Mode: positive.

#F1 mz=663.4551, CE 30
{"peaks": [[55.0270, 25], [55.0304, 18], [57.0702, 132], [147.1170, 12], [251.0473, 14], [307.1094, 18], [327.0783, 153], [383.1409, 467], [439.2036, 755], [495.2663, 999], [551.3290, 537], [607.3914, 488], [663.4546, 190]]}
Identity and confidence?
Ion formula C42H64O4P+; adduct and structure open. Class: Organic phosphoric acids and derivatives. Retention 51 s.
Assigned peaks: 663.4546 = C42H64O4P+ precursor; 607.3914 = C38H56O4P+ (C4H8 lost); 551.3290 = C34H48O4P+; 495.2663 = C30H40O4P+; 439.2036 = C26H32O4P+; 383.1409 = C22H24O4P+; 327.0783 = C18H16O4P+; 57.0702 = C4H9+

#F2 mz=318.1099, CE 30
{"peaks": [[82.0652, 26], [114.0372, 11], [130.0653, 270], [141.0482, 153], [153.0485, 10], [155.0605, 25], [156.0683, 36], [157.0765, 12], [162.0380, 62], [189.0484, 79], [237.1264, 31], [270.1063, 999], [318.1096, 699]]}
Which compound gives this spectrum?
Ion C16H20N3S2+, likely [M+H]+ of C16H19N3S2; structure open. Retention 57 s.
Assigned peaks: 318.1096 = C16H20N3S2+ precursor; 270.1063 = C15H16N3S+ (CH4S lost); 189.0484 = C10H9N2S+; 162.0380 = C9H8NS+; 141.0482 = C6H9N2S+; 130.0653 = C9H8N+

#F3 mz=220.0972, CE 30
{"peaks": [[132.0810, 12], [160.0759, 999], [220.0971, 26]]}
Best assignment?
Ion formula C12H14NO3+; adduct and structure open. Retention 58 s.
Assigned peaks: 220.0971 = C12H14NO3+ precursor; 160.0759 = C10H10NO+ (C2H4O2 lost)

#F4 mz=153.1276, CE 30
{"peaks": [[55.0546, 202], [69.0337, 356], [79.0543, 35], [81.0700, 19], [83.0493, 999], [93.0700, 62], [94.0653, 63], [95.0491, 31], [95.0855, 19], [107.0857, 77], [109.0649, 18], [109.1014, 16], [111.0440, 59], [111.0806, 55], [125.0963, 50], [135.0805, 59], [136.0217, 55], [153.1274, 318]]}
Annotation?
Ion formula C10H17O+; adduct and structure open. Retention 60 s.
Assigned peaks: 153.1274 = C10H17O+ precursor; 125.0963 = C8H13O+ (C2H4 lost); 111.0806 = C7H11O+ (C3H6 lost); 107.0857 = C8H11+ (C2H6O lost); 93.0700 = C7H9+ (C3H8O lost); 83.0493 = C5H7O+ (C5H10 lost); 69.0337 = C4H5O+ (C6H12 lost); 55.0546 = C4H7+ (C6H10O lost)

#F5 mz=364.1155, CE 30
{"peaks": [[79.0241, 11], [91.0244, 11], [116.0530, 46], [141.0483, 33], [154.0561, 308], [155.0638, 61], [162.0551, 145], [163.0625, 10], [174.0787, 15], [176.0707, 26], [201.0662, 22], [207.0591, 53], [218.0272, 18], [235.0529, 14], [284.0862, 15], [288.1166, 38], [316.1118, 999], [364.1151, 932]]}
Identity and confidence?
Ion C17H22N3O2S2+, likely [M+H]+ of C17H21N3O2S2; structure open. Retention 62 s.
Assigned peaks: 364.1151 = C17H22N3O2S2+ precursor; 316.1118 = C16H18N3O2S+ (CH4S lost); 207.0591 = C10H11N2OS+; 162.0551 = C9H8NO2+; 155.0638 = C7H11N2S+; 154.0561 = C7H10N2S+•; 116.0530 = C5H10NS+

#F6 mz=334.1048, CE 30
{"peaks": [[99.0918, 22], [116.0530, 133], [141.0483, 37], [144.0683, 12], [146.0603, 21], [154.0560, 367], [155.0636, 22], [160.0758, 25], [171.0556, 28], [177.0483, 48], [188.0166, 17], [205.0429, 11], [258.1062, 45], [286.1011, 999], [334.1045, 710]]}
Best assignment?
Ion C16H20N3OS2+, likely [M+H]+ of C16H19N3OS2; structure open. Retention 62 s.
Assigned peaks: 334.1045 = C16H20N3OS2+ precursor; 286.1011 = C15H16N3OS+ (CH4S lost); 258.1062 = C14H16N3S+ (C2H4OS lost); 177.0483 = C9H9N2S+; 154.0560 = C7H10N2S+•; 116.0530 = C5H10NS+

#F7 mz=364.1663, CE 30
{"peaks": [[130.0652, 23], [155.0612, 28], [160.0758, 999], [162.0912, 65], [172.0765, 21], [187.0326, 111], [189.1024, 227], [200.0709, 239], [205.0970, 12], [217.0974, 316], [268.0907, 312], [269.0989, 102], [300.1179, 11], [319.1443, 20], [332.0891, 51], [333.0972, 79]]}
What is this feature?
Ion C21H22N3O3+, likely [M+H]+ of C21H21N3O3; structure open. Retention 69 s.
Assigned peaks: 217.0974 = C12H13N2O2+; 200.0709 = C12H10NO2+; 189.1024 = C11H13N2O+; 162.0912 = C10H12NO+; 160.0758 = C10H10NO+

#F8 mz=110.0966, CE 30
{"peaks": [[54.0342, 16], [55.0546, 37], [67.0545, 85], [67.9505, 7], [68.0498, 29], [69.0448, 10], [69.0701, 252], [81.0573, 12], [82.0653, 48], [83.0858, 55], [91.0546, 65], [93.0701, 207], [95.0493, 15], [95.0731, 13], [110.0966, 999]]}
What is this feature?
Ion formula C7H12N+; adduct and structure open. Class: Organonitrogen compounds. May be an in-source fragment. Retention 69 s.
Assigned peaks: 110.0966 = C7H12N+ precursor; 93.0701 = C7H9+ (NH3 lost); 83.0858 = C6H11+ (HCN lost); 82.0653 = C5H8N+ (C2H4 lost); 69.0701 = C5H9+ (C2H3N lost); 68.0498 = C4H6N+ (C3H6 lost); 67.0545 = C5H7+ (C2H5N lost); 55.0546 = C4H7+ (C3H5N lost); 54.0342 = C3H4N+ (C4H8 lost)

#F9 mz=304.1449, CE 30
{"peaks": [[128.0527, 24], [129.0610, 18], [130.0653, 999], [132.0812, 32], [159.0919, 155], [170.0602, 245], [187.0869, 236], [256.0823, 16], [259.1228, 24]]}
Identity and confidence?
Ion C19H18N3O+, likely [M+H]+ of C19H17N3O; structure open. Retention 70 s.
Assigned peaks: 187.0869 = C11H11N2O+; 170.0602 = C11H8NO+; 159.0919 = C10H11N2+; 130.0653 = C9H8N+

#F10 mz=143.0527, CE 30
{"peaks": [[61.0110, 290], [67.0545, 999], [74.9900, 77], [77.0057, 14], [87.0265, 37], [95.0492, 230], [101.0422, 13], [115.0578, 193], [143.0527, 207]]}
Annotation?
Ion formula C7H11OS+; adduct and structure open. Retention 72 s.
Assigned peaks: 143.0527 = C7H11OS+ precursor; 115.0578 = C6H11S+ (CO lost); 95.0492 = C6H7O+ (CH4S lost); 74.9900 = C2H3OS+ (C5H8 lost); 67.0545 = C5H7+ (C2H4OS lost); 61.0110 = C2H5S+ (C5H6O lost)

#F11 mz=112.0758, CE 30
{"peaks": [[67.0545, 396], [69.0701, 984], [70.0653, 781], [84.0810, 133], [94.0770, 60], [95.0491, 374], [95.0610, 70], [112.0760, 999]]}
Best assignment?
Ion formula C6H10NO+; adduct and structure open. Retention 72 s.
Assigned peaks: 112.0760 = C6H10NO+ precursor; 95.0491 = C6H7O+ (NH3 lost); 84.0810 = C5H10N+ (CO lost); 70.0653 = C4H8N+ (C2H2O lost); 69.0701 = C5H9+ (HNCO lost); 67.0545 = C5H7+ (CH3NO lost)

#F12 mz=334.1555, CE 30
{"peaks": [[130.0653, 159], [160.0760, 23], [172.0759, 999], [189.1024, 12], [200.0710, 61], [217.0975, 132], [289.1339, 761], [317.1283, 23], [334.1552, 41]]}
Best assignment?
Ion C20H20N3O2+, likely [M+H]+ of C20H19N3O2; structure open. Class: Indoles and derivatives. Retention 73 s.
Assigned peaks: 334.1552 = C20H20N3O2+ precursor; 289.1339 = C19H17N2O+ (CH3NO lost); 217.0975 = C12H13N2O2+; 200.0710 = C12H10NO2+; 172.0759 = C11H10NO+; 130.0653 = C9H8N+

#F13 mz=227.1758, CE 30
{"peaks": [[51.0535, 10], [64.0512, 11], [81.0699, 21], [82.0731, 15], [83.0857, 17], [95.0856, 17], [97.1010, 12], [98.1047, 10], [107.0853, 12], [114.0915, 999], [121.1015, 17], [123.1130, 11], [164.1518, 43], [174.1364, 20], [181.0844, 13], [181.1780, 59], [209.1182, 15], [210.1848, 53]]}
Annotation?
Ion formula C12H23N2O2+; adduct and structure open. Retention 79 s.
Assigned peaks: 114.0915 = C6H12NO+

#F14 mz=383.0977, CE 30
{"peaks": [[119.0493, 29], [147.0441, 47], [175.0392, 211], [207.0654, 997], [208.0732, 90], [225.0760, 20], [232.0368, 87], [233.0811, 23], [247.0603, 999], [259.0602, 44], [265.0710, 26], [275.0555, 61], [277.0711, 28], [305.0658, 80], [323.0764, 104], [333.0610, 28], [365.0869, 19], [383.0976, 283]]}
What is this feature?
Ion formula C17H19O10+; adduct and structure open. Retention 80 s.
Assigned peaks: 383.0976 = C17H19O10+ precursor; 323.0764 = C15H15O8+ (C2H4O2 lost); 305.0658 = C15H13O7+ (C2H6O3 lost); 275.0555 = C14H11O6+; 259.0602 = C14H11O5+; 247.0603 = C13H11O5+; 207.0654 = C11H11O4+; 175.0392 = C10H7O3+; 147.0441 = C9H7O2+

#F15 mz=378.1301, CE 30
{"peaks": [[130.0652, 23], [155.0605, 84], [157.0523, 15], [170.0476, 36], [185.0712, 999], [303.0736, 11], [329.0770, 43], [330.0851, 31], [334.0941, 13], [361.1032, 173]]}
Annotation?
Ion formula C17H20N3O7+; adduct and structure open. Retention 81 s.
Assigned peaks: 361.1032 = C17H17N2O7+ (NH3 lost); 329.0770 = C16H13N2O6+ (CH7NO lost); 185.0712 = C11H9N2O+; 155.0605 = C10H7N2+

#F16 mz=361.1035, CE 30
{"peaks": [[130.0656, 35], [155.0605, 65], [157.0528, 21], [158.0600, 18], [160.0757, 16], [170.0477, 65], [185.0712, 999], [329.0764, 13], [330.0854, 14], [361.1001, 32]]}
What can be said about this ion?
Tentative composition C17H17N2O7+. Co-elutes with F15, which gives this ion as a fragment: possibly formed in the source. Retention 81 s.
Assigned peaks: 361.1001 = C17H17N2O7+ precursor; 185.0712 = C11H9N2O+; 155.0605 = C10H7N2+

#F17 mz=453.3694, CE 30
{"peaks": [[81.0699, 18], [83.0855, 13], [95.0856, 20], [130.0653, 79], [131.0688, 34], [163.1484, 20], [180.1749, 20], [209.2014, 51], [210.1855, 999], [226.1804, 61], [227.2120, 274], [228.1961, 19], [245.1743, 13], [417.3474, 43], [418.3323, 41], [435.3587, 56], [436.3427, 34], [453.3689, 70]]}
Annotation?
Tentative composition C26H49N2O4+. Retention 82 s.
Assigned peaks: 453.3689 = C26H49N2O4+ precursor; 435.3587 = C26H47N2O3+ (H2O lost); 418.3323 = C26H44NO3+ (H2O + NH3 lost); 417.3474 = C26H45N2O2+ (2 H2O lost); 227.2120 = C13H27N2O+; 226.1804 = C13H24NO2+; 210.1855 = C13H24NO+; 209.2014 = C13H25N2+; 130.0653 = C9H8N+

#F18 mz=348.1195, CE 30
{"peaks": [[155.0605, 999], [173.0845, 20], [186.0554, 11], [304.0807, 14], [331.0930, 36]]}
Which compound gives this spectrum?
Tentative composition C16H18N3O6+. Retention 83 s.
Assigned peaks: 155.0605 = C10H7N2+

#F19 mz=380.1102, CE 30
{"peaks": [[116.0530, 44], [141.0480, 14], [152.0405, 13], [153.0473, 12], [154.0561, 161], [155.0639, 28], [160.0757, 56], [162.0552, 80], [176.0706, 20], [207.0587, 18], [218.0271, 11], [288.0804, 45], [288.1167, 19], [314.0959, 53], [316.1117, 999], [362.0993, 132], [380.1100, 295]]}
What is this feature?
Ion C17H22N3O3S2+, likely [M+H]+ of C17H21N3O3S2; structure open. Retention 83 s.
Assigned peaks: 380.1100 = C17H22N3O3S2+ precursor; 362.0993 = C17H20N3O2S2+ (H2O lost); 316.1117 = C16H18N3O2S+ (CH4OS lost); 314.0959 = C16H16N3O2S+ (CH6OS lost); 288.0804 = C14H14N3O2S+ (C3H8OS lost); 162.0552 = C9H8NO2+; 160.0757 = C10H10NO+; 154.0561 = C7H10N2S+•; 116.0530 = C5H10NS+

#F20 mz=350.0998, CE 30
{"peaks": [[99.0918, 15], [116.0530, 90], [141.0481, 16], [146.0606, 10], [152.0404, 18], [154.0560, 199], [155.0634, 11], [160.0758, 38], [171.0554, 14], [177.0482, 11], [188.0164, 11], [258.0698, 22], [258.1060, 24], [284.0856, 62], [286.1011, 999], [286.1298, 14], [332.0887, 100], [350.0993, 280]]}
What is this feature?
Ion C16H20N3O2S2+, likely [M+H]+ of C16H19N3O2S2; structure open. Retention 84 s.
Assigned peaks: 350.0993 = C16H20N3O2S2+ precursor; 332.0887 = C16H18N3OS2+ (H2O lost); 286.1011 = C15H16N3OS+ (CH4OS lost); 284.0856 = C15H14N3OS+ (CH6OS lost); 154.0560 = C7H10N2S+•; 116.0530 = C5H10NS+

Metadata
Organism or sample type: Arabidopsis thaliana
Acquired on: Thermo Q Exactive HF hybrid Orbitrap
Run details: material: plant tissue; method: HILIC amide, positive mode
Title: Arabidopsis Nit1 knockout metabolomics
Repository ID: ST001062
